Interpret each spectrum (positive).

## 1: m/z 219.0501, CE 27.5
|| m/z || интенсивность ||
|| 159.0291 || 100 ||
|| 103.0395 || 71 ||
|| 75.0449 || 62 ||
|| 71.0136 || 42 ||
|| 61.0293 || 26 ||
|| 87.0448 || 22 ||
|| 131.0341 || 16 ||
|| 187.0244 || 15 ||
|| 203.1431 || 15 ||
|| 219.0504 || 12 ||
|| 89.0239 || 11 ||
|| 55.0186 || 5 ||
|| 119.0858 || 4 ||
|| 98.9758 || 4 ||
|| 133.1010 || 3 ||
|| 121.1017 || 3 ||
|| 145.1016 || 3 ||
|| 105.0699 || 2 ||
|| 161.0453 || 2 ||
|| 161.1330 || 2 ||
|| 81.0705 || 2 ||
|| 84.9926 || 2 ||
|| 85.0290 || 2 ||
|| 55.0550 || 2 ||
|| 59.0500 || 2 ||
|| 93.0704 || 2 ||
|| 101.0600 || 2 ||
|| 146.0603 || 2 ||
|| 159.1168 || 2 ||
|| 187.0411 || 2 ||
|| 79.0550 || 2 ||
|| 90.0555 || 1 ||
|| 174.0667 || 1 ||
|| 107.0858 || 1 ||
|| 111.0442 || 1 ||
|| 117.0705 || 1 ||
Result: C8H11O7+; most likely C8H10O7 as [M+H]+. No structure assigned. Confidence 0.92.
Assigned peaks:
- 55.0186: C3H3O+ (loss of C5H8O6)
- 61.0293: C2H5O2+ (loss of C6H6O5)
- 71.0136: C3H3O2+ (loss of C5H8O5)
- 75.0449: C3H7O2+ (loss of C5H4O5)
- 87.0448: C4H7O2+ (loss of C4H4O5)
- 89.0239: C3H5O3+ (loss of C5H6O4)
- 103.0395: C4H7O3+ (loss of C4H4O4)
- 131.0341: C5H7O4+ (loss of C3H4O3)
- 159.0291: C6H7O5+ (loss of C2H4O2)
- 187.0244: C7H7O6+ (loss of CH4O)
- 219.0504: C8H11O7+ (precursor)

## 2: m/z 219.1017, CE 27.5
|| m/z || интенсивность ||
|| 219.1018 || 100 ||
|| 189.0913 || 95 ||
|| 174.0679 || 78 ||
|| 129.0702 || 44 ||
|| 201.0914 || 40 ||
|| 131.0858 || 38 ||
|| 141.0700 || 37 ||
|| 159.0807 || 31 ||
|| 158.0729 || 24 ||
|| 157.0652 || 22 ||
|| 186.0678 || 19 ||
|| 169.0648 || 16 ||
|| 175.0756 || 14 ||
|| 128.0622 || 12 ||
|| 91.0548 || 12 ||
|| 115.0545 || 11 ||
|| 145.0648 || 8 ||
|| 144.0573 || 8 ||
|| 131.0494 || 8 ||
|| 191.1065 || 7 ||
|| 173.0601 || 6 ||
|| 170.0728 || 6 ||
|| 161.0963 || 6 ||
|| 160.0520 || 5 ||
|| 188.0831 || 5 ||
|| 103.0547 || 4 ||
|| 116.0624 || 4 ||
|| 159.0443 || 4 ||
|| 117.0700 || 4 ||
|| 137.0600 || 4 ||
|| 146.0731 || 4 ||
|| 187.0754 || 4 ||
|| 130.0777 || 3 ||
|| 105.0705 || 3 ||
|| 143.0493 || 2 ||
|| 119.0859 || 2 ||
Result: Composition C13H15O3+; not identified further. Confidence 1.00.
Assigned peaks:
- 91.0548: C7H7+ (loss of C6H8O3)
- 103.0547: C8H7+ (loss of C5H8O3)
- 115.0545: C9H7+ (loss of C4H8O3)
- 128.0622: C10H8+•
- 129.0702: C10H9+ (loss of C3H6O3)
- 131.0494: C9H7O+ (loss of C4H8O2)
- 131.0858: C10H11+ (loss of C3H4O3)
- 141.0700: C11H9+ (loss of C2H6O3)
- 145.0648: C10H9O+ (loss of C3H6O2)
- 157.0652: C11H9O+ (loss of C2H6O2)
- 158.0729: C11H10O+•
- 159.0443: C10H7O2+ (loss of C3H8O)
- 159.0807: C11H11O+ (loss of C2H4O2)
- 161.0963: C11H13O+ (loss of C2H2O2)
- 169.0648: C12H9O+ (loss of CH6O2)
- 173.0601: C11H9O2+ (loss of C2H6O)
- 174.0679: C11H10O2+•
- 175.0756: C11H11O2+ (loss of C2H4O)
- 186.0678: C12H10O2+•
- 189.0913: C12H13O2+ (loss of CH2O)
- 191.1065: C12H15O2+ (loss of CO)
- 201.0914: C13H13O2+ (loss of H2O)
- 219.1018: C13H15O3+ (precursor)

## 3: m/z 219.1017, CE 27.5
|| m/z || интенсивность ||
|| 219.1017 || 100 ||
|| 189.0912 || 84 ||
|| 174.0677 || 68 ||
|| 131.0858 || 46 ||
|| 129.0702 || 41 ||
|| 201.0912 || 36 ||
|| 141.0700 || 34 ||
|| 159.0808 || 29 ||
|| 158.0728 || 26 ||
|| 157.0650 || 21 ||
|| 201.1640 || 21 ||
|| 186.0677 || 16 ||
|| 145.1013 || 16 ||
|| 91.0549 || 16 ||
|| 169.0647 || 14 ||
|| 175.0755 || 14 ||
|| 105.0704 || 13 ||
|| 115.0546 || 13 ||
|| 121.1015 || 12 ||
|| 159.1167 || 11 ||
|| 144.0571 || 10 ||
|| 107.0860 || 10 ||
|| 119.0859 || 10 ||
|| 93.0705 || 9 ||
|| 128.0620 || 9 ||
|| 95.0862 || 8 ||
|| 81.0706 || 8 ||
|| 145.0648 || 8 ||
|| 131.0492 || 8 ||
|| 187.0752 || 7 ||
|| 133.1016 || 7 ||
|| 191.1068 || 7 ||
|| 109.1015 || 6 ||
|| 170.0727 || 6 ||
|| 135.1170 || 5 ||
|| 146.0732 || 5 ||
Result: Composition C13H15O3+; not identified further. Confidence 1.00.
Assigned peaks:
- 81.0706: C6H9+ (loss of C7H6O3)
- 91.0549: C7H7+ (loss of C6H8O3)
- 93.0705: C7H9+ (loss of C6H6O3)
- 95.0862: C7H11+ (loss of C6H4O3)
- 105.0704: C8H9+ (loss of C5H6O3)
- 107.0860: C8H11+ (loss of C5H4O3)
- 115.0546: C9H7+ (loss of C4H8O3)
- 119.0859: C9H11+ (loss of C4H4O3)
- 121.1015: C9H13+ (loss of C4H2O3)
- 128.0620: C10H8+•
- 129.0702: C10H9+ (loss of C3H6O3)
- 131.0492: C9H7O+ (loss of C4H8O2)
- 131.0858: C10H11+ (loss of C3H4O3)
- 133.1016: C10H13+ (loss of C3H2O3)
- 135.1170: C10H15+ (loss of C3O3)
- 141.0700: C11H9+ (loss of C2H6O3)
- 144.0571: C10H8O+•
- 145.0648: C10H9O+ (loss of C3H6O2)
- 145.1013: C11H13+ (loss of C2H2O3)
- 157.0650: C11H9O+ (loss of C2H6O2)
- 158.0728: C11H10O+•
- 159.0808: C11H11O+ (loss of C2H4O2)
- 169.0647: C12H9O+ (loss of CH6O2)
- 174.0677: C11H10O2+•
- 175.0755: C11H11O2+ (loss of C2H4O)
- 186.0677: C12H10O2+•
- 187.0752: C12H11O2+ (loss of CH4O)
- 189.0912: C12H13O2+ (loss of CH2O)
- 191.1068: C12H15O2+ (loss of CO)
- 201.0912: C13H13O2+ (loss of H2O)
- 219.1017: C13H15O3+ (precursor)

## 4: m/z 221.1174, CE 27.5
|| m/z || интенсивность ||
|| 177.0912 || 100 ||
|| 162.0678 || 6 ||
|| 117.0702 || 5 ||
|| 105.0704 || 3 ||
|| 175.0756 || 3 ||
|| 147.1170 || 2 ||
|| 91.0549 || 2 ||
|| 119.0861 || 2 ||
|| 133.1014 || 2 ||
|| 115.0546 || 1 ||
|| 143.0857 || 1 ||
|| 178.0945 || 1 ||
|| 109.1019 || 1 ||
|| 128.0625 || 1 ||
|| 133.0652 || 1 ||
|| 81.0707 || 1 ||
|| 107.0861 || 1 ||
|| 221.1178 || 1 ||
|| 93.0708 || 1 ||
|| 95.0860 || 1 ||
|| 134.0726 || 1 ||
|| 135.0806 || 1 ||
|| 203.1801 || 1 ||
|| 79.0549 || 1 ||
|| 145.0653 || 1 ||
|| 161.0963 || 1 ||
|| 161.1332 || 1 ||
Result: Composition C13H17O3+; not identified further. Confidence 1.00.
Candidates, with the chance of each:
- COc1cc(CCC=O)cc2c1OC(C)C2 as [M+H]+, p=17%
- 2-methoxy-6-(oxiran-2-ylmethyl)-4-prop-2-enylphenol, C=CCc1cc(CC2CO2)c(O)c(OC)c1 as [M+H]+, p=6%
- 3-(2-hydroxy-3-methoxy-5-prop-2-enylphenyl)propane-1,2-diol, C=CCc1cc(CC(O)CO)c(O)c(OC)c1 as [M+H-H2O]+, p=5%
- not listed, p=72%
Assigned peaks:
- 117.0702: C9H9+ (loss of C4H8O3)
- 177.0912: C11H13O2+ (loss of C2H4O)
- 221.1178: C13H17O3+ (precursor)

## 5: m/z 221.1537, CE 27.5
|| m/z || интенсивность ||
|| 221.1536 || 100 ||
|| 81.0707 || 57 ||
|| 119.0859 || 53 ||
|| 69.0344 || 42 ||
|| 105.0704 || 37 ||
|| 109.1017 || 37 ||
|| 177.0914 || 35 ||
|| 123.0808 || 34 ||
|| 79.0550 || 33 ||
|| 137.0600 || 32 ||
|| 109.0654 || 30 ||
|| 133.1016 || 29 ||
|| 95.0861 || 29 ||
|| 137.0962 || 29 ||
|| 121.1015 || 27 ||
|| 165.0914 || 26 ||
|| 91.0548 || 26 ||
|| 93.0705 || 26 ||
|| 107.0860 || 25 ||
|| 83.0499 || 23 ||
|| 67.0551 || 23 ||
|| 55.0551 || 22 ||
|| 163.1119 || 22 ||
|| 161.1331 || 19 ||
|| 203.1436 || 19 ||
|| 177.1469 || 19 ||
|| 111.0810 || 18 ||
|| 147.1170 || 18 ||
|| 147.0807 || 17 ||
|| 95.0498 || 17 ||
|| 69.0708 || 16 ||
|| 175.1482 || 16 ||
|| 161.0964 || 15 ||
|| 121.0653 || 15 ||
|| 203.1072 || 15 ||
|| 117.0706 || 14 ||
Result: Composition C14H21O2+; not identified further. Confidence 1.00.
Assigned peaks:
- 55.0551: C4H7+ (loss of C10H14O2)
- 67.0551: C5H7+ (loss of C9H14O2)
- 69.0344: C4H5O+ (loss of C10H16O)
- 69.0708: C5H9+ (loss of C9H12O2)
- 79.0550: C6H7+ (loss of C8H14O2)
- 81.0707: C6H9+ (loss of C8H12O2)
- 83.0499: C5H7O+ (loss of C9H14O)
- 91.0548: C7H7+ (loss of C7H14O2)
- 93.0705: C7H9+ (loss of C7H12O2)
- 95.0498: C6H7O+ (loss of C8H14O)
- 95.0861: C7H11+ (loss of C7H10O2)
- 105.0704: C8H9+ (loss of C6H12O2)
- 107.0860: C8H11+ (loss of C6H10O2)
- 109.0654: C7H9O+ (loss of C7H12O)
- 109.1017: C8H13+ (loss of C6H8O2)
- 111.0810: C7H11O+ (loss of C7H10O)
- 117.0706: C9H9+ (loss of C5H12O2)
- 119.0859: C9H11+ (loss of C5H10O2)
- 121.0653: C8H9O+ (loss of C6H12O)
- 121.1015: C9H13+ (loss of C5H8O2)
- 123.0808: C8H11O+ (loss of C6H10O)
- 133.1016: C10H13+ (loss of C4H8O2)
- 137.0600: C8H9O2+ (loss of C6H12)
- 137.0962: C9H13O+ (loss of C5H8O)
- 147.0807: C10H11O+ (loss of C4H10O)
- 147.1170: C11H15+ (loss of C3H6O2)
- 161.0964: C11H13O+ (loss of C3H8O)
- 161.1331: C12H17+ (loss of C2H4O2)
- 163.1119: C11H15O+ (loss of C3H6O)
- 165.0914: C10H13O2+ (loss of C4H8)
- 175.1482: C13H19+ (loss of CH2O2)
- 177.0914: C11H13O2+ (loss of C3H8)
- 203.1436: C14H19O+ (loss of H2O)
- 221.1536: C14H21O2+ (precursor)

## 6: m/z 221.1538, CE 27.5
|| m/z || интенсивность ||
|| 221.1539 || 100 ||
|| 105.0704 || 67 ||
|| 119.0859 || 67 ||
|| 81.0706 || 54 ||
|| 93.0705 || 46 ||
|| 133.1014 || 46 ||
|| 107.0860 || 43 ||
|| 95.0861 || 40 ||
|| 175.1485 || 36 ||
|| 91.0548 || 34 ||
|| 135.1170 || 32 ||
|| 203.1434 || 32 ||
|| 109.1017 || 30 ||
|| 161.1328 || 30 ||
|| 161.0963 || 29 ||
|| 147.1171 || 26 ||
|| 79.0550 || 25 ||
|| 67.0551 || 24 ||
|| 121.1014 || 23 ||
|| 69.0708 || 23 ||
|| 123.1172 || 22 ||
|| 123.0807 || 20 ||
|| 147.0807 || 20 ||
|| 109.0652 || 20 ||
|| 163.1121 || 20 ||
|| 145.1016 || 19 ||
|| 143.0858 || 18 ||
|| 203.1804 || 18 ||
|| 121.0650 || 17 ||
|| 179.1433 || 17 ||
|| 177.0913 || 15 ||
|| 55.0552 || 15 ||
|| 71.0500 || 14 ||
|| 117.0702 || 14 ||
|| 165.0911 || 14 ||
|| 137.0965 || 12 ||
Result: Composition C14H21O2+; not identified further. Confidence 1.00.
Assigned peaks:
- 55.0552: C4H7+ (loss of C10H14O2)
- 67.0551: C5H7+ (loss of C9H14O2)
- 69.0708: C5H9+ (loss of C9H12O2)
- 71.0500: C4H7O+ (loss of C10H14O)
- 79.0550: C6H7+ (loss of C8H14O2)
- 81.0706: C6H9+ (loss of C8H12O2)
- 91.0548: C7H7+ (loss of C7H14O2)
- 93.0705: C7H9+ (loss of C7H12O2)
- 95.0861: C7H11+ (loss of C7H10O2)
- 105.0704: C8H9+ (loss of C6H12O2)
- 107.0860: C8H11+ (loss of C6H10O2)
- 109.0652: C7H9O+ (loss of C7H12O)
- 109.1017: C8H13+ (loss of C6H8O2)
- 117.0702: C9H9+ (loss of C5H12O2)
- 119.0859: C9H11+ (loss of C5H10O2)
- 121.0650: C8H9O+ (loss of C6H12O)
- 121.1014: C9H13+ (loss of C5H8O2)
- 123.0807: C8H11O+ (loss of C6H10O)
- 123.1172: C9H15+ (loss of C5H6O2)
- 133.1014: C10H13+ (loss of C4H8O2)
- 135.1170: C10H15+ (loss of C4H6O2)
- 137.0965: C9H13O+ (loss of C5H8O)
- 143.0858: C11H11+ (loss of C3H10O2)
- 145.1016: C11H13+ (loss of C3H8O2)
- 147.0807: C10H11O+ (loss of C4H10O)
- 147.1171: C11H15+ (loss of C3H6O2)
- 161.0963: C11H13O+ (loss of C3H8O)
- 161.1328: C12H17+ (loss of C2H4O2)
- 163.1121: C11H15O+ (loss of C3H6O)
- 165.0911: C10H13O2+ (loss of C4H8)
- 175.1485: C13H19+ (loss of CH2O2)
- 177.0913: C11H13O2+ (loss of C3H8)
- 179.1433: C12H19O+ (loss of C2H2O)
- 203.1434: C14H19O+ (loss of H2O)
- 221.1539: C14H21O2+ (precursor)

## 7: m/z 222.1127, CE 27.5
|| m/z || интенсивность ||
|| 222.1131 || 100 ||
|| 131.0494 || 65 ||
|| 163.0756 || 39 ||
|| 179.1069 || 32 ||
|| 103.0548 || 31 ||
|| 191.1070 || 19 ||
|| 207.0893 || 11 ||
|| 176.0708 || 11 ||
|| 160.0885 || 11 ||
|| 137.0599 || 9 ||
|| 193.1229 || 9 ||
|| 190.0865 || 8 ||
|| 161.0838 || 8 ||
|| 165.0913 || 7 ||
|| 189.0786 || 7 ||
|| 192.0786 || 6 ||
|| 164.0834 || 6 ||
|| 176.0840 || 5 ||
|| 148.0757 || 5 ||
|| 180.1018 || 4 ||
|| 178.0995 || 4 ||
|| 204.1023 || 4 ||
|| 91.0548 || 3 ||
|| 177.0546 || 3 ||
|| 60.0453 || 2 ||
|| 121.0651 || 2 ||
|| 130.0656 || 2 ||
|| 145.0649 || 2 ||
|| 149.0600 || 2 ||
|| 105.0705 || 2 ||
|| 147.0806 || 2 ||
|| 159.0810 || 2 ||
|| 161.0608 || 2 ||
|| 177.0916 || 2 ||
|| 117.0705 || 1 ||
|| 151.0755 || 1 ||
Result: Composition C12H16NO3+; not identified further. Confidence 0.99.
Candidates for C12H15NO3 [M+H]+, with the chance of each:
- N-[3-(4-hydroxy-3-methoxyphenyl)prop-2-enyl]acetamide, COc1cc(C=CCNC(C)=O)ccc1O, p=27%
- not listed, p=73%
Assigned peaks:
- 91.0548: C7H7+ (loss of C5H9NO3)
- 103.0548: C8H7+ (loss of C4H9NO3)
- 131.0494: C9H7O+ (loss of C3H9NO2)
- 137.0599: C8H9O2+ (loss of C4H7NO)
- 148.0757: C9H10NO+ (loss of C3H6O2)
- 160.0885: C11H12O+•
- 161.0838: C10H11NO+•
- 163.0756: C10H11O2+ (loss of C2H5NO)
- 165.0913: C10H13O2+ (loss of C2H3NO)
- 176.0708: C10H10NO2+ (loss of C2H6O)
- 177.0546: C10H9O3+ (loss of C2H7N)
- 179.1069: C11H15O2+ (loss of HNCO)
- 180.1018: C10H14NO2+ (loss of C2H2O)
- 189.0786: C11H11NO2+•
- 190.0865: C11H12NO2+ (loss of CH4O)
- 204.1023: C12H14NO2+ (loss of H2O)
- 207.0893: C11H13NO3+•
- 222.1131: C12H16NO3+ (precursor)

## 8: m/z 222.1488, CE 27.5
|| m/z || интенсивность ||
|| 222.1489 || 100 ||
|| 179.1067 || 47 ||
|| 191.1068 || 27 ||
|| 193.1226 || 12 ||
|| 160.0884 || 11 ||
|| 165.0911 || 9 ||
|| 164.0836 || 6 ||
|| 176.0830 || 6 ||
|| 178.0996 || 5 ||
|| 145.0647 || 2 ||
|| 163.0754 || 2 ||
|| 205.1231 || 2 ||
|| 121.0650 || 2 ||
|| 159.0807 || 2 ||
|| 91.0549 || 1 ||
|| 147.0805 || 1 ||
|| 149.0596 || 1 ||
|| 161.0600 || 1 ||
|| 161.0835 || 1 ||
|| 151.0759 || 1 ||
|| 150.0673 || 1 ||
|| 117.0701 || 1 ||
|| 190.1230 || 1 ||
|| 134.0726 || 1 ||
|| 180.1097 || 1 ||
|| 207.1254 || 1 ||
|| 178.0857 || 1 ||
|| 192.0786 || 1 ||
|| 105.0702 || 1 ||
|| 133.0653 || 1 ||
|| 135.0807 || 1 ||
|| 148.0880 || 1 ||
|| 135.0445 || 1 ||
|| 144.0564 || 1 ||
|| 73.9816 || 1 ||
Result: Composition C13H20NO2+; not identified further. Confidence 1.00.
Assigned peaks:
- 121.0650: C8H9O+ (loss of C5H11NO)
- 145.0647: C10H9O+ (loss of C3H11NO)
- 159.0807: C11H11O+ (loss of C2H9NO)
- 160.0884: C11H12O+•
- 163.0754: C10H11O2+ (loss of C3H9N)
- 164.0836: C10H12O2+•
- 165.0911: C10H13O2+ (loss of C3H7N)
- 176.0830: C11H12O2+•
- 178.0996: C11H14O2+•
- 179.1067: C11H15O2+ (loss of C2H5N)
- 191.1068: C12H15O2+ (loss of CH5N)
- 193.1226: C12H17O2+ (loss of CH3N)
- 205.1231: C13H17O2+ (loss of NH3)
- 222.1489: C13H20NO2+ (precursor)

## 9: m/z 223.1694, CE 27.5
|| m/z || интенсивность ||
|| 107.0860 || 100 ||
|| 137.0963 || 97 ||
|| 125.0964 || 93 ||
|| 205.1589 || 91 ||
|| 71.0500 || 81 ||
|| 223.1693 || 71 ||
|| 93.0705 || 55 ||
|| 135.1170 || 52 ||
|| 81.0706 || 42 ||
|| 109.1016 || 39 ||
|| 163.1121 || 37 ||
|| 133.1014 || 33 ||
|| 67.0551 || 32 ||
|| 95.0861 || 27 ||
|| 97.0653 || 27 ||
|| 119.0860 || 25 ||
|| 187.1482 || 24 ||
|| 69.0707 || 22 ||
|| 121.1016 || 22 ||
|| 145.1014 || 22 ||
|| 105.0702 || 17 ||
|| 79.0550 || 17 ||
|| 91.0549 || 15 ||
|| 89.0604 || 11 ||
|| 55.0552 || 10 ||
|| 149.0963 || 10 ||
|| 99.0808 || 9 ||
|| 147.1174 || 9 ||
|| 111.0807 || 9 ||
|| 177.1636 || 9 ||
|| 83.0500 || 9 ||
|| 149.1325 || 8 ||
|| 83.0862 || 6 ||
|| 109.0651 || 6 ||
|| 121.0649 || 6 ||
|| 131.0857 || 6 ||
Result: Composition C14H23O2+; not identified further. Confidence 1.00.
Assigned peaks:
- 55.0552: C4H7+ (loss of C10H16O2)
- 67.0551: C5H7+ (loss of C9H16O2)
- 69.0707: C5H9+ (loss of C9H14O2)
- 71.0500: C4H7O+ (loss of C10H16O)
- 79.0550: C6H7+ (loss of C8H16O2)
- 81.0706: C6H9+ (loss of C8H14O2)
- 83.0500: C5H7O+ (loss of C9H16O)
- 83.0862: C6H11+ (loss of C8H12O2)
- 91.0549: C7H7+ (loss of C7H16O2)
- 93.0705: C7H9+ (loss of C7H14O2)
- 95.0861: C7H11+ (loss of C7H12O2)
- 97.0653: C6H9O+ (loss of C8H14O)
- 99.0808: C6H11O+ (loss of C8H12O)
- 105.0702: C8H9+ (loss of C6H14O2)
- 107.0860: C8H11+ (loss of C6H12O2)
- 109.0651: C7H9O+ (loss of C7H14O)
- 109.1016: C8H13+ (loss of C6H10O2)
- 111.0807: C7H11O+ (loss of C7H12O)
- 119.0860: C9H11+ (loss of C5H12O2)
- 121.0649: C8H9O+ (loss of C6H14O)
- 121.1016: C9H13+ (loss of C5H10O2)
- 125.0964: C8H13O+ (loss of C6H10O)
- 133.1014: C10H13+ (loss of C4H10O2)
- 135.1170: C10H15+ (loss of C4H8O2)
- 137.0963: C9H13O+ (loss of C5H10O)
- 145.1014: C11H13+ (loss of C3H10O2)
- 147.1174: C11H15+ (loss of C3H8O2)
- 149.0963: C10H13O+ (loss of C4H10O)
- 149.1325: C11H17+ (loss of C3H6O2)
- 163.1121: C11H15O+ (loss of C3H8O)
- 177.1636: C13H21+ (loss of CH2O2)
- 187.1482: C14H19+ (loss of 2 H2O)
- 205.1589: C14H21O+ (loss of H2O)
- 223.1693: C14H23O2+ (precursor)

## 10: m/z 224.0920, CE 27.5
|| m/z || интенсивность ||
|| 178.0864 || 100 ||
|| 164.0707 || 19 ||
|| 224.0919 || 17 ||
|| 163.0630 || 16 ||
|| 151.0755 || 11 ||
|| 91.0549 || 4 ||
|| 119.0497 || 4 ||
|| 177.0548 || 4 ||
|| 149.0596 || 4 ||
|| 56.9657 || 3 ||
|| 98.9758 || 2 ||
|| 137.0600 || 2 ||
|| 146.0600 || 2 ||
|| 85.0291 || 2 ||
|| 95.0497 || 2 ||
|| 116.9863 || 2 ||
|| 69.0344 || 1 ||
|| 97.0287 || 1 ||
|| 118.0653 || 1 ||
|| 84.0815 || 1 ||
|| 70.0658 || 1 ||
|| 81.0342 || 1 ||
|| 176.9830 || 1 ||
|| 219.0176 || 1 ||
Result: C11H14NO4+; most likely C11H13NO4 as [M+H]+. No structure assigned. Confidence 0.91.
Candidates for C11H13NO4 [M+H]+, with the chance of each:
- CC1(C(=O)O)NCCc2cc(O)c(O)cc21, p=49%
- CC1NC(C(=O)O)Cc2cc(O)c(O)cc21, p=14%
- not listed, p=37%
Assigned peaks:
- 91.0549: C7H7+ (loss of C4H7NO4)
- 151.0755: C9H11O2+ (loss of C2H3NO2)
- 163.0630: C9H9NO2+•
- 164.0707: C9H10NO2+ (loss of C2H4O2)
- 178.0864: C10H12NO2+ (loss of CH2O2)
- 224.0919: C11H14NO4+ (precursor)

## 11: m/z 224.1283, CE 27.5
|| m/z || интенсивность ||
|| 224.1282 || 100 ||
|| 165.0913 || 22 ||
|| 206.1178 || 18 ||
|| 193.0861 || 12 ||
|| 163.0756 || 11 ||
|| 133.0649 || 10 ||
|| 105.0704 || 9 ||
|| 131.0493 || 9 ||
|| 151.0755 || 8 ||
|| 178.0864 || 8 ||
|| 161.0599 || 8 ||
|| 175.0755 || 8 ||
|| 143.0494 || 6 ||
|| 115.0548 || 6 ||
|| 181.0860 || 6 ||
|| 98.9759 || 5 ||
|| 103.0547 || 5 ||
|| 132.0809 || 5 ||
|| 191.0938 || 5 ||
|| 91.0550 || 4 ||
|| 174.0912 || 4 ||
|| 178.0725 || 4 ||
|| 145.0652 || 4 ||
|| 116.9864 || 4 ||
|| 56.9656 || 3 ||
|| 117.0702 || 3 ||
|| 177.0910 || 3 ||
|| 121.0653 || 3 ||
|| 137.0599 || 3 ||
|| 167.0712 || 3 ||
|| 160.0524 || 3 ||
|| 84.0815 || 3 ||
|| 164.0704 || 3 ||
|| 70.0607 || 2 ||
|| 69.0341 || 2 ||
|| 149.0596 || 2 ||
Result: Composition C12H18NO3+; not identified further. Confidence 0.99.
Assigned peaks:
- 69.0341: C4H5O+ (loss of C8H13NO2)
- 84.0815: C5H10N+ (loss of C7H8O3)
- 91.0550: C7H7+ (loss of C5H11NO3)
- 103.0547: C8H7+ (loss of C4H11NO3)
- 105.0704: C8H9+ (loss of C4H9NO3)
- 115.0548: C9H7+ (loss of C3H11NO3)
- 117.0702: C9H9+ (loss of C3H9NO3)
- 121.0653: C8H9O+ (loss of C4H9NO2)
- 131.0493: C9H7O+ (loss of C3H11NO2)
- 132.0809: C9H10N+ (loss of C3H8O3)
- 133.0649: C9H9O+ (loss of C3H9NO2)
- 137.0599: C8H9O2+ (loss of C4H9NO)
- 143.0494: C10H7O+ (loss of C2H11NO2)
- 145.0652: C10H9O+ (loss of C2H9NO2)
- 149.0596: C9H9O2+ (loss of C3H9NO)
- 151.0755: C9H11O2+ (loss of C3H7NO)
- 160.0524: C10H8O2+•
- 161.0599: C10H9O2+ (loss of C2H9NO)
- 163.0756: C10H11O2+ (loss of C2H7NO)
- 164.0704: C9H10NO2+ (loss of C3H8O)
- 165.0913: C10H13O2+ (loss of C2H5NO)
- 167.0712: C9H11O3+ (loss of C3H7N)
- 174.0912: C11H12NO+ (loss of CH6O2)
- 175.0755: C11H11O2+ (loss of CH7NO)
- 177.0910: C11H13O2+ (loss of CH5NO)
- 178.0864: C10H12NO2+ (loss of C2H6O)
- 181.0860: C10H13O3+ (loss of C2H5N)
- 191.0938: C11H13NO2+•
- 193.0861: C11H13O3+ (loss of CH5N)
- 206.1178: C12H16NO2+ (loss of H2O)
- 224.1282: C12H18NO3+ (precursor)

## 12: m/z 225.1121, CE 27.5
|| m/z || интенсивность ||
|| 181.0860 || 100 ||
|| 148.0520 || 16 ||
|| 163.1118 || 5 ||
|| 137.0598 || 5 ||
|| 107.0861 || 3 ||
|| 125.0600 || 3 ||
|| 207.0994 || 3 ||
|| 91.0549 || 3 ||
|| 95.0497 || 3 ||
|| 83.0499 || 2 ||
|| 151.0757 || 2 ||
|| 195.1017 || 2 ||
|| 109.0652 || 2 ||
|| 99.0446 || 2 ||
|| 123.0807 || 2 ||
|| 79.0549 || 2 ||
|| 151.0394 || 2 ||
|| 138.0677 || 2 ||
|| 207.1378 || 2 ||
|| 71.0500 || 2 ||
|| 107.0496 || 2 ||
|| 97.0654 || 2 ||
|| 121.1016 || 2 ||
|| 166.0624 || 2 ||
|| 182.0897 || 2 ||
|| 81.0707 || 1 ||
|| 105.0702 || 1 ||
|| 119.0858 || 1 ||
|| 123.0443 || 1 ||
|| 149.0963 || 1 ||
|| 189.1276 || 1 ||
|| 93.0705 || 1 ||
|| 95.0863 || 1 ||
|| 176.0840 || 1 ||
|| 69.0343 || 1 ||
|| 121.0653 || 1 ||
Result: C12H17O4+; most likely C12H16O4 as [M+H]+. No structure assigned. Confidence 0.94.
Candidates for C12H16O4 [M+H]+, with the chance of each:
- 3-(3,4,5-trimethoxyphenyl)propanal, COc1cc(CCC=O)cc(OC)c1OC, p=39%
- not listed, p=61%
Assigned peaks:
- 137.0598: C8H9O2+ (loss of C4H8O2)
- 148.0520: C9H8O2+•
- 163.1118: C11H15O+ (loss of CH2O3)
- 181.0860: C10H13O3+ (loss of C2H4O)

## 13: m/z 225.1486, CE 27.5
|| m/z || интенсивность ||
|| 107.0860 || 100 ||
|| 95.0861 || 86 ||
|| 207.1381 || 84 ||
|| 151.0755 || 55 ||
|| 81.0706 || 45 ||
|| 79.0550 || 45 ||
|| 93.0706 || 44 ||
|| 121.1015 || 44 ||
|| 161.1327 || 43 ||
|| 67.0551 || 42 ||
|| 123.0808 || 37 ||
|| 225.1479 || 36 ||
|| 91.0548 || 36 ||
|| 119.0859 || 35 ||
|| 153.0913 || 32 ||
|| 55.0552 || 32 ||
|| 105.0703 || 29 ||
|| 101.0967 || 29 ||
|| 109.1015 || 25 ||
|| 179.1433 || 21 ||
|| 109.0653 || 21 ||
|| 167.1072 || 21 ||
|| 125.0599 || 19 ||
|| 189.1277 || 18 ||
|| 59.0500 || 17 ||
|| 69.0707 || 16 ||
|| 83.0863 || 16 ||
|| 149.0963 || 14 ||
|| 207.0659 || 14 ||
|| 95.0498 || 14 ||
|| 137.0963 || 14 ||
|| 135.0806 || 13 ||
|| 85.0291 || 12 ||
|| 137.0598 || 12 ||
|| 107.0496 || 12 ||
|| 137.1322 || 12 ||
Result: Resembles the [M+H]+ spectrum of Dihydroactinidiolide (CC1(C)CCCC2(C)OC(=O)C=C12, m/z 181.1223); the precursor differs by +C2H4O. That gives C13H20O3 ([M+H]+). The link is tentative.
Assigned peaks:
- 55.0552: C4H7+ (loss of C9H14O3)
- 59.0500: C3H7O+ (loss of C10H14O2)
- 67.0551: C5H7+ (loss of C8H14O3)
- 69.0707: C5H9+ (loss of C8H12O3)
- 79.0550: C6H7+ (loss of C7H14O3)
- 81.0706: C6H9+ (loss of C7H12O3)
- 91.0548: C7H7+ (loss of C6H14O3)
- 93.0706: C7H9+ (loss of C6H12O3)
- 95.0498: C6H7O+ (loss of C7H14O2)
- 95.0861: C7H11+ (loss of C6H10O3)
- 101.0967: C6H13O+ (loss of C7H8O2)
- 105.0703: C8H9+ (loss of C5H12O3)
- 107.0496: C7H7O+ (loss of C6H14O2)
- 107.0860: C8H11+ (loss of C5H10O3)
- 109.0653: C7H9O+ (loss of C6H12O2)
- 109.1015: C8H13+ (loss of C5H8O3)
- 119.0859: C9H11+ (loss of C4H10O3)
- 121.1015: C9H13+ (loss of C4H8O3)
- 123.0808: C8H11O+ (loss of C5H10O2)
- 125.0599: C7H9O2+ (loss of C6H12O)
- 135.0806: C9H11O+ (loss of C4H10O2)
- 137.0963: C9H13O+ (loss of C4H8O2)
- 137.1322: C10H17+ (loss of C3H4O3)
- 149.0963: C10H13O+ (loss of C3H8O2)
- 151.0755: C9H11O2+ (loss of C4H10O)
- 153.0913: C9H13O2+ (loss of C4H8O)
- 167.1072: C10H15O2+ (loss of C3H6O)
- 179.1433: C12H19O+ (loss of CH2O2)
- 189.1277: C13H17O+ (loss of 2 H2O)
- 207.1381: C13H19O2+ (loss of H2O)
- 225.1479: C13H21O3+ (precursor)

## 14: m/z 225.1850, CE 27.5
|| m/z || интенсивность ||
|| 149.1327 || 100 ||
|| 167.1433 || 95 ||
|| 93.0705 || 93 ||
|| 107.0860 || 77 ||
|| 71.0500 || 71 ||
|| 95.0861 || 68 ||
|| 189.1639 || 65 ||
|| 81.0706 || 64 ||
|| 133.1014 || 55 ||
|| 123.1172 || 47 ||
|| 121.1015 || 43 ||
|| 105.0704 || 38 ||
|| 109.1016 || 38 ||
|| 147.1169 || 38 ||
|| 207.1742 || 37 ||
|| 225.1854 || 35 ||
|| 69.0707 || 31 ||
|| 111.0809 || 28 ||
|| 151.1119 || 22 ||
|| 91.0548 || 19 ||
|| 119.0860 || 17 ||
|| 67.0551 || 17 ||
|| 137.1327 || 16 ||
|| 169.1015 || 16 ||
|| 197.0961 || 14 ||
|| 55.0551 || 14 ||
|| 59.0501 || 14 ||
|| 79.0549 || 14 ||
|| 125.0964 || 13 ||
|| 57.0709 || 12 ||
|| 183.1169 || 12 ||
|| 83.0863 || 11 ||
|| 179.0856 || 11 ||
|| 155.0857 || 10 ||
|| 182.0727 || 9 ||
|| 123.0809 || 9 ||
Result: Composition C14H25O2+; not identified further. Confidence 1.00.
Assigned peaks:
- 55.0551: C4H7+ (loss of C10H18O2)
- 57.0709: C4H9+ (loss of C10H16O2)
- 59.0501: C3H7O+ (loss of C11H18O)
- 67.0551: C5H7+ (loss of C9H18O2)
- 69.0707: C5H9+ (loss of C9H16O2)
- 71.0500: C4H7O+ (loss of C10H18O)
- 79.0549: C6H7+ (loss of C8H18O2)
- 81.0706: C6H9+ (loss of C8H16O2)
- 83.0863: C6H11+ (loss of C8H14O2)
- 91.0548: C7H7+ (loss of C7H18O2)
- 93.0705: C7H9+ (loss of C7H16O2)
- 95.0861: C7H11+ (loss of C7H14O2)
- 105.0704: C8H9+ (loss of C6H16O2)
- 107.0860: C8H11+ (loss of C6H14O2)
- 109.1016: C8H13+ (loss of C6H12O2)
- 111.0809: C7H11O+ (loss of C7H14O)
- 119.0860: C9H11+ (loss of C5H14O2)
- 121.1015: C9H13+ (loss of C5H12O2)
- 123.0809: C8H11O+ (loss of C6H14O)
- 123.1172: C9H15+ (loss of C5H10O2)
- 125.0964: C8H13O+ (loss of C6H12O)
- 137.1327: C10H17+ (loss of C4H8O2)
- 147.1169: C11H15+ (loss of C3H10O2)
- 149.1327: C11H17+ (loss of C3H8O2)
- 151.1119: C10H15O+ (loss of C4H10O)
- 167.1433: C11H19O+ (loss of C3H6O)
- 189.1639: C14H21+ (loss of 2 H2O)
- 207.1742: C14H23O+ (loss of H2O)
- 225.1854: C14H25O2+ (precursor)

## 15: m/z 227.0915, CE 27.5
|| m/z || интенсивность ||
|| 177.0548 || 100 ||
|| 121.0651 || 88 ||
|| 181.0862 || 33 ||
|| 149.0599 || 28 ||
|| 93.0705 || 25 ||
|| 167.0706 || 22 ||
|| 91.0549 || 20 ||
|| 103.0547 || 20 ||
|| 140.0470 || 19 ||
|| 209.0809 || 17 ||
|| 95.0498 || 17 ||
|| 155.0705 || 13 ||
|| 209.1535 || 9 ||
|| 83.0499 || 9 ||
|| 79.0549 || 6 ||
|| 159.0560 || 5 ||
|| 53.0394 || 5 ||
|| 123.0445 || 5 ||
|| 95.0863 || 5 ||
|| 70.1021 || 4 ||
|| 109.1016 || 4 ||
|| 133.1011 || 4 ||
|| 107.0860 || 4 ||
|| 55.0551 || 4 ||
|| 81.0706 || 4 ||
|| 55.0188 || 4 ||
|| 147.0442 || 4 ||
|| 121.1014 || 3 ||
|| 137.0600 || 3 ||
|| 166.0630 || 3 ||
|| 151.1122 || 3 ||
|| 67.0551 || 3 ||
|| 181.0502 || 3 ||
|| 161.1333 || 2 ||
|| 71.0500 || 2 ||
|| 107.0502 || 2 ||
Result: Composition C11H15O5+; not identified further. Confidence 1.00.
Assigned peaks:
- 53.0394: C4H5+ (loss of C7H10O5)
- 79.0549: C6H7+ (loss of C5H8O5)
- 83.0499: C5H7O+ (loss of C6H8O4)
- 91.0549: C7H7+ (loss of C4H8O5)
- 93.0705: C7H9+ (loss of C4H6O5)
- 95.0498: C6H7O+ (loss of C5H8O4)
- 95.0863: C7H11+ (loss of C4H4O5)
- 103.0547: C8H7+ (loss of C3H8O5)
- 107.0860: C8H11+ (loss of C3H4O5)
- 109.1016: C8H13+ (loss of C3H2O5)
- 121.0651: C8H9O+ (loss of C3H6O4)
- 123.0445: C7H7O2+ (loss of C4H8O3)
- 140.0470: C7H8O3+•
- 149.0599: C9H9O2+ (loss of C2H6O3)
- 155.0705: C8H11O3+ (loss of C3H4O2)
- 167.0706: C9H11O3+ (loss of C2H4O2)
- 177.0548: C10H9O3+ (loss of CH6O2)
- 181.0862: C10H13O3+ (loss of CH2O2)
- 209.0809: C11H13O4+ (loss of H2O)

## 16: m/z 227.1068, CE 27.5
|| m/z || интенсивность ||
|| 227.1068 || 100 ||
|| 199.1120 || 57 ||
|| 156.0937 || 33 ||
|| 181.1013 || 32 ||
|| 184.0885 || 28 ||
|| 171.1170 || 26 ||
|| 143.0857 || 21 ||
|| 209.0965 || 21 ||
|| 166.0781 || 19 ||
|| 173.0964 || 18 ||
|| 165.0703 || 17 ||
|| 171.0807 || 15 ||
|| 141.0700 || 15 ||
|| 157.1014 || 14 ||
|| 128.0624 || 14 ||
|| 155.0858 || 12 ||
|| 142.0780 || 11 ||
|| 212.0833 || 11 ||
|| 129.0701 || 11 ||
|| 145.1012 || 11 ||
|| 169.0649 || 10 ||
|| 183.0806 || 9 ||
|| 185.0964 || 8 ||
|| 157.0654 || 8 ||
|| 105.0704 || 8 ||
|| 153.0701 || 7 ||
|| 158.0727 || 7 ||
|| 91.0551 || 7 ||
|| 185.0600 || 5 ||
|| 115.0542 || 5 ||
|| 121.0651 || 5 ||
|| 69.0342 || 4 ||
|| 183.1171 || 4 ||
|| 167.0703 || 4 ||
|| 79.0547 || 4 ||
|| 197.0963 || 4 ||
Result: Composition C15H15O2+; not identified further. Confidence 1.00.
Assigned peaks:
- 69.0342: C4H5O+ (loss of C11H10O)
- 79.0547: C6H7+ (loss of C9H8O2)
- 91.0551: C7H7+ (loss of C8H8O2)
- 105.0704: C8H9+ (loss of C7H6O2)
- 115.0542: C9H7+ (loss of C6H8O2)
- 121.0651: C8H9O+ (loss of C7H6O)
- 128.0624: C10H8+•
- 129.0701: C10H9+ (loss of C5H6O2)
- 141.0700: C11H9+ (loss of C4H6O2)
- 142.0780: C11H10+•
- 143.0857: C11H11+ (loss of C4H4O2)
- 145.1012: C11H13+ (loss of C4H2O2)
- 153.0701: C12H9+ (loss of C3H6O2)
- 155.0858: C12H11+ (loss of C3H4O2)
- 156.0937: C12H12+•
- 157.0654: C11H9O+ (loss of C4H6O)
- 157.1014: C12H13+ (loss of C3H2O2)
- 158.0727: C11H10O+•
- 165.0703: C13H9+ (loss of C2H6O2)
- 166.0781: C13H10+•
- 169.0649: C12H9O+ (loss of C3H6O)
- 171.0807: C12H11O+ (loss of C3H4O)
- 171.1170: C13H15+ (loss of C2O2)
- 173.0964: C12H13O+ (loss of C3H2O)
- 181.1013: C14H13+ (loss of CH2O2)
- 183.0806: C13H11O+ (loss of C2H4O)
- 183.1171: C14H15+ (loss of CO2)
- 184.0885: C13H12O+•
- 185.0600: C12H9O2+ (loss of C3H6)
- 185.0964: C13H13O+ (loss of C2H2O)
- 197.0963: C14H13O+ (loss of CH2O)
- 199.1120: C14H15O+ (loss of CO)
- 209.0965: C15H13O+ (loss of H2O)
- 212.0833: C14H12O2+•
- 227.1068: C15H15O2+ (precursor)

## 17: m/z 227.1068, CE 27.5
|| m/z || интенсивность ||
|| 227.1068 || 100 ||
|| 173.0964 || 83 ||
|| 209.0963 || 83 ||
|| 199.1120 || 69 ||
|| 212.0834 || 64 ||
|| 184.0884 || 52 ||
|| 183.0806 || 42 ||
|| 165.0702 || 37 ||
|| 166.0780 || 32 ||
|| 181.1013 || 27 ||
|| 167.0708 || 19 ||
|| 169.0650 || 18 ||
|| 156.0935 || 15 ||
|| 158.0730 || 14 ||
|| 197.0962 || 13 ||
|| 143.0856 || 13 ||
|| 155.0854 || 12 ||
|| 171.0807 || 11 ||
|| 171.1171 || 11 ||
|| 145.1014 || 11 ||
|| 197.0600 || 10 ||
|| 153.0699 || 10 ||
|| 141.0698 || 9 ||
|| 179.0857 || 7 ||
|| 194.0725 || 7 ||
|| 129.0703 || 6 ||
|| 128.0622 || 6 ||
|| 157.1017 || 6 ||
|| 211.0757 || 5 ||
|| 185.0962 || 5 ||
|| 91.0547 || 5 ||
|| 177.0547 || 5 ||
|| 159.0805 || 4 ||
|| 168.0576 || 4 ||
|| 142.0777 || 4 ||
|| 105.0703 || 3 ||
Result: Composition C15H15O2+; not identified further. Confidence 1.00.
Assigned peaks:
- 91.0547: C7H7+ (loss of C8H8O2)
- 105.0703: C8H9+ (loss of C7H6O2)
- 129.0703: C10H9+ (loss of C5H6O2)
- 141.0698: C11H9+ (loss of C4H6O2)
- 143.0856: C11H11+ (loss of C4H4O2)
- 145.1014: C11H13+ (loss of C4H2O2)
- 153.0699: C12H9+ (loss of C3H6O2)
- 155.0854: C12H11+ (loss of C3H4O2)
- 156.0935: C12H12+•
- 157.1017: C12H13+ (loss of C3H2O2)
- 158.0730: C11H10O+•
- 159.0805: C11H11O+ (loss of C4H4O)
- 165.0702: C13H9+ (loss of C2H6O2)
- 166.0780: C13H10+•
- 169.0650: C12H9O+ (loss of C3H6O)
- 171.0807: C12H11O+ (loss of C3H4O)
- 171.1171: C13H15+ (loss of C2O2)
- 173.0964: C12H13O+ (loss of C3H2O)
- 179.0857: C14H11+ (loss of CH4O2)
- 181.1013: C14H13+ (loss of CH2O2)
- 183.0806: C13H11O+ (loss of C2H4O)
- 184.0884: C13H12O+•
- 185.0962: C13H13O+ (loss of C2H2O)
- 197.0600: C13H9O2+ (loss of C2H6)
- 197.0962: C14H13O+ (loss of CH2O)
- 199.1120: C14H15O+ (loss of CO)
- 209.0963: C15H13O+ (loss of H2O)
- 211.0757: C14H11O2+ (loss of CH4)
- 212.0834: C14H12O2+•
- 227.1068: C15H15O2+ (precursor)

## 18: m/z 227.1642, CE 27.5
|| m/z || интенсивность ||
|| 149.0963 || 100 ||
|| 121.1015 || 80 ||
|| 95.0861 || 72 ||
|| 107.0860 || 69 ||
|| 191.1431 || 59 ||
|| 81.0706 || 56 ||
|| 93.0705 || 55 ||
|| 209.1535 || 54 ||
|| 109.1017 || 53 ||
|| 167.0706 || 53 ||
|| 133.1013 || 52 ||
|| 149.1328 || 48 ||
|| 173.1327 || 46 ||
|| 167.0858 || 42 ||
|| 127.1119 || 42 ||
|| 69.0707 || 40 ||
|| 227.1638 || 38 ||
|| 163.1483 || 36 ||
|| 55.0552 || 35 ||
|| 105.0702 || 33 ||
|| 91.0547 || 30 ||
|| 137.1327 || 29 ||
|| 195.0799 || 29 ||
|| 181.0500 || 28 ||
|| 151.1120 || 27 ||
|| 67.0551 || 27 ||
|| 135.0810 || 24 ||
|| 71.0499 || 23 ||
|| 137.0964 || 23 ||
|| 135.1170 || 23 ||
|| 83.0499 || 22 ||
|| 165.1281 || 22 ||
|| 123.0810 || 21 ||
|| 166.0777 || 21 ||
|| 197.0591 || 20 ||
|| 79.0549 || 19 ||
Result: Composition C13H23O3+; not identified further. Confidence 1.00.
Assigned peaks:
- 55.0552: C4H7+ (loss of C9H16O3)
- 67.0551: C5H7+ (loss of C8H16O3)
- 69.0707: C5H9+ (loss of C8H14O3)
- 71.0499: C4H7O+ (loss of C9H16O2)
- 79.0549: C6H7+ (loss of C7H16O3)
- 81.0706: C6H9+ (loss of C7H14O3)
- 83.0499: C5H7O+ (loss of C8H16O2)
- 91.0547: C7H7+ (loss of C6H16O3)
- 93.0705: C7H9+ (loss of C6H14O3)
- 95.0861: C7H11+ (loss of C6H12O3)
- 105.0702: C8H9+ (loss of C5H14O3)
- 107.0860: C8H11+ (loss of C5H12O3)
- 109.1017: C8H13+ (loss of C5H10O3)
- 121.1015: C9H13+ (loss of C4H10O3)
- 123.0810: C8H11O+ (loss of C5H12O2)
- 127.1119: C8H15O+ (loss of C5H8O2)
- 133.1013: C10H13+ (loss of C3H10O3)
- 135.1170: C10H15+ (loss of C3H8O3)
- 137.0964: C9H13O+ (loss of C4H10O2)
- 137.1327: C10H17+ (loss of C3H6O3)
- 149.0963: C10H13O+ (loss of C3H10O2)
- 149.1328: C11H17+ (loss of C2H6O3)
- 151.1120: C10H15O+ (loss of C3H8O2)
- 163.1483: C12H19+ (loss of CH2O2 + H2O)
- 165.1281: C11H17O+ (loss of C2H6O2)
- 173.1327: C13H17+ (loss of 3 H2O)
- 191.1431: C13H19O+ (loss of 2 H2O)
- 209.1535: C13H21O2+ (loss of H2O)
- 227.1638: C13H23O3+ (precursor)

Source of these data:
Species named by the depositors: Laurus nobilis
Mass spectrometer: Q Exactive
Project: Reference metabolome of Laurus nobilis, several tissues, redundant spectra removed
